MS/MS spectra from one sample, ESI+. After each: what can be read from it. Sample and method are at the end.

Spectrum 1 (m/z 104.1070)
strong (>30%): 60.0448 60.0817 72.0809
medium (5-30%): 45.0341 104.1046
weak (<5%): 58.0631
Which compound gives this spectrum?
The ion is C5H14NO+. It comes off at 79.5 min.
Fragment ions: 45.0341 C2H5O+ | 60.0448 C2H6NO+ | 60.0817 C3H10N+ | 72.0809 C4H10N+

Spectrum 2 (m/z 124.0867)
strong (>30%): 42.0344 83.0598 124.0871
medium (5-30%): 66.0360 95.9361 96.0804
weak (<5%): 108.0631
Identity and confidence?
The ion is C6H10N3+. It comes off at 79.6 min.
Fragment ions: 42.0344 C2H4N+ | 83.0598 C4H7N2+ | 124.0871 C6H10N3+ (precursor)

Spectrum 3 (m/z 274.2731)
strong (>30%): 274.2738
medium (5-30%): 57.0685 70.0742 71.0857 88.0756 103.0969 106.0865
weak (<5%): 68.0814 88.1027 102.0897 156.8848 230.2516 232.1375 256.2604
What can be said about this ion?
Likely formula C16H35NO2 ([M+H]+, ion C16H36NO2+). It comes off at 79.7 min.
Fragment ions: 71.0857 C5H11+ | 88.0756 C4H10NO+ | 106.0865 C4H12NO2+ | 274.2738 C16H36NO2+ (precursor)
Candidates, with the chance of each: Lauryldiethanolamine, CCCCCCCCCCCCN(CCO)CCO as [M+H]+ 39% | Palmitic acid, CCCCCCCCCCCCCCCC(=O)O as [M+NH4]+ 33% | other 28%

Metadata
Source: Homo sapiens
Acquired on: 6545 Q-TOF LC/MS
Dose: 2 uL injection
Project: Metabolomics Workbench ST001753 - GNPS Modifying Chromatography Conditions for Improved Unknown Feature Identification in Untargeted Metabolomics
